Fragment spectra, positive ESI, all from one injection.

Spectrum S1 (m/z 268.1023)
75.0443 | 16 (C3H7O2+)
85.0285 | 23 (C4H5O2+)
99.0077 | 30 (C4H3O3+)
101.0596 | 6 (C5H9O2+)
103.0390 | 15 (C4H7O3+)
113.0233 | 100 (C5H5O3+)
125.0234 | 25 (C6H5O3+)
127.0026 | 35 (C5H3O4+)
131.0339 | 17 (C5H7O4+)
141.0183 | 27 (C6H5O4+)
142.0262 | 20 (C6H6O4+•)
145.0497 | 8 (C6H9O4+)
154.9975 | 9
157.0497 | 28 (C7H9O4+)
159.0288 | 33 (C6H7O5+)
169.0132 | 9 (C7H5O5+)
173.0084 | 8 (C6H5O6+)
173.0445 | 28 (C7H9O5+)
186.0395 | 5 (C7H8NO5+)
187.0237 | 67 (C7H7O6+)
201.0394 | 64 (C8H9O6+)
219.0501 | 16 (C8H11O7+)
Call: C9H18NO8+; most likely C9H14O8 as [M+NH4]+. No structure assigned. tR 0.6 min.

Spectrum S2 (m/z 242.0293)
58.0655 | 7
83.0605 | 7
84.0808 | 6
109.0159 | 13 (C5H3NO2+•)
110.0237 | 15 (C5H4NO2+)
113.0233 | 40 (C5H5O3+)
124.0393 | 49 (C6H6NO2+)
131.0339 | 75
138.0188 | 10 (C6H4NO3+)
141.0180 | 6 (C6H5O4+)
142.9976 | 9 (C5H3O5+)
152.0342 | 100 (C7H6NO3+)
154.0136 | 11 (C6H4NO4+)
157.0133 | 30 (C6H5O5+)
168.0292 | 32 (C7H6NO4+)
182.0087 | 28 (C7H4NO5+)
186.0398 | 21 (C7H8NO5+)
196.0241 | 63 (C8H6NO5+)
200.0189 | 19 (C7H6NO6+)
214.0347 | 52 (C8H8NO6+)
218.9834 | 16
232.0454 | 7
Call: Composition C9H8NO7+; not identified further. tR 0.6 min.

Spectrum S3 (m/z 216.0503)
53.0027 | 11 (C3HO+)
68.9974 | 9 (C3HO2+)
72.0810 | 19
80.0132 | 9 (C4H2NO+)
84.0445 | 4 (C4H6NO+)
85.0285 | 6 (C4H5O2+)
112.0393 | 8 (C5H6NO2+)
113.0233 | 37 (C5H5O3+)
115.0387 | 4 (C5H7O3+)
116.0706 | 20 (C5H10NO2+)
129.0184 | 5 (C5H5O4+)
131.0339 | 100 (C5H7O4+)
140.0342 | 12 (C6H6NO3+)
156.0291 | 99 (C6H6NO4+)
157.0131 | 7 (C6H5O5+)
170.0482 | 8
184.0241 | 95 (C7H6NO5+)
Call: C8H10NO6+; most likely C8H9NO6 as [M+H]+. No structure assigned. tR 0.5 min.

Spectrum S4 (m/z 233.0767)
113.0233 | 12 (C5H5O3+)
131.0339 | 19 (C5H7O4+)
140.0342 | 4 (C6H6NO3+)
156.0291 | 22 (C6H6NO4+)
184.0241 | 100 (C7H6NO5+)
Call: C8H13N2O6+; most likely C8H9NO6 as [M+NH4]+. No structure assigned. tR 0.4 min.

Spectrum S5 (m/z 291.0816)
113.0234 | 18 (C5H5O3+)
124.0394 | 7 (C6H6NO2+)
131.0339 | 23 (C5H7O4+)
138.0193 | 4 (C6H4NO3+)
141.0184 | 7 (C6H5O4+)
152.0342 | 34 (C7H6NO3+)
157.0132 | 14 (C6H5O5+)
168.0292 | 18 (C7H6NO4+)
182.0084 | 9 (C7H4NO5+)
186.0397 | 9 (C7H8NO5+)
196.0241 | 100 (C8H6NO5+)
197.0286 | 4
200.0187 | 15 (C7H6NO6+)
214.0347 | 76 (C8H8NO6+)
232.0452 | 65 (C8H10NO7+)
242.0294 | 98 (C9H8NO7+)
243.0337 | 5
260.0399 | 61 (C9H10NO8+)
Call: Composition C10H15N2O8+; not identified further. Class: Carboxylic acids and derivatives. tR 0.5 min.

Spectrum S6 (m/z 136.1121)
91.0542 | 100 (C7H7+)
92.0575 | 4
136.1121 | 19 (precursor)
Call: Composition C9H14N+; not identified further. tR 0.5 min.

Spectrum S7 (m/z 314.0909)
97.0285 | 63 (C5H5O2+)
136.0619 | 100 (C5H6N5+)
137.0459 | 11
143.0162 | 5 (C6H7O2S+)
152.0568 | 9
164.0568 | 5 (C6H6N5O+)
314.0905 | 11 (precursor)
Call: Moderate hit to 5'-Deoxy-5'-(methylsulfinyl)adenosine, O1C(CS(C)=O)C(O)C(O)C1n1cnc2c(N)ncnc21; C11H15N5O4S as [M+H]+. The formula is firmer than the structure. Class: Nucleosides, nucleotides, and analogues > 5'-deoxyribonucleosides. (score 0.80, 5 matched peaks). tR 0.4 min.

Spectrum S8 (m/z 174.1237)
57.0452 | 7 (C2H5N2+)
58.0656 | 4 (C3H8N+)
59.0733 | 2
60.0812 | 14 (C3H10N+)
69.0337 | 3 (C4H5O+)
69.0702 | 3 (C5H9+)
71.0606 | 13 (C3H7N2+)
86.0601 | 4 (C4H8NO+)
86.0965 | 2 (C5H12N+)
87.0441 | 19 (C4H7O2+)
88.0869 | 2 (C3H10N3+)
104.0706 | 10 (C4H10NO2+)
105.0033 | 4
106.0039 | 3
107.0008 | 3
115.0754 | 7 (C6H11O2+)
115.0866 | 2 (C5H11N2O+)
143.0815 | 3 (C6H11N2O2+)
149.0083 | 3
151.9375 | 2
157.0970 | 2 (C7H13N2O2+)
174.1240 | 100 (precursor)
Call: C7H16N3O2+; most likely C7H15N3O2 as [M+H]+. No structure assigned. Class: Carboxylic acids and derivatives. tR 0.4 min.
Chance of each structure for C7H15N3O2 [M+H]+: CN=C(NC)NCCCC(=O)O (in silico): 18%; C[N+](C)=C(N)NCCCC(=O)[O-] (in silico): 3%; none of these: 79%

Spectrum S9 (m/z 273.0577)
153.0159 | 11 (C5H6NaO4+)
155.0315 | 5 (C5H8NaO4+)
227.0528 | 4 (C8H12NaO6+)
241.0319 | 100 (C8H10NaO7+)
242.0352 | 5
273.0582 | 15 (precursor)
Call: C9H14NaO8+; most likely C9H14O8 as [M+Na]+. No structure assigned. tR 0.6 min.

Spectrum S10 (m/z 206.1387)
58.0656 | 12 (C3H8N+)
74.0239 | 11 (C2H4NO2+)
76.0759 | 100 (C3H10NO+)
85.0649 | 5 (C5H9O+)
100.0757 | 13
102.0550 | 24 (C4H8NO2+)
103.0754 | 5 (C5H11O2+)
170.1176 | 17 (C9H16NO2+)
188.1282 | 35 (C9H18NO3+)
206.1386 | 60 (precursor)
Call: Neutral formula C9H19NO4 ([M+H]+); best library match Dexpanthenol, SMILES C(O)CCNC(=O)C(O)C(C)(C)CO. Compound class: Lipids and lipid-like molecules / Fatty Acyls. tR 0.5 min.

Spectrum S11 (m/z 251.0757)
75.0443 | 21 (C3H7O2+)
85.0285 | 39 (C4H5O2+)
99.0077 | 49 (C4H3O3+)
101.0597 | 6 (C5H9O2+)
103.0391 | 9 (C4H7O3+)
113.0233 | 100 (C5H5O3+)
125.0234 | 30 (C6H5O3+)
127.0026 | 45 (C5H3O4+)
131.0340 | 17 (C5H7O4+)
136.0621 | 10
137.0458 | 8
139.0391 | 8 (C7H7O3+)
141.0182 | 25 (C6H5O4+)
142.0262 | 23 (C6H6O4+•)
154.9980 | 8
157.0497 | 18 (C7H9O4+)
159.0290 | 18 (C6H7O5+)
173.0444 | 14 (C7H9O5+)
187.0238 | 25 (C7H7O6+)
201.0395 | 18 (C8H9O6+)
223.0663 | 7
233.0450 | 12
Call: C9H15O8+; most likely C9H14O8 as [M+H]+. No structure assigned. tR 0.6 min.

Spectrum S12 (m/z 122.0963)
56.9652 | 7
79.0180 | 29
88.0232 | 18
100.0243 | 6
105.0699 | 100 (C8H9+)
106.0732 | 5
Call: Composition C8H12N+; not identified further. May be an in-source fragment. tR 0.6 min.

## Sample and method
Source given for the study: environmental samples
MS platform: Q Exactive
Preparation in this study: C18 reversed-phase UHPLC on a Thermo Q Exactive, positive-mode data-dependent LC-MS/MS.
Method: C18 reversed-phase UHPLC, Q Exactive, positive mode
Study: EMP 500 Metabolomics
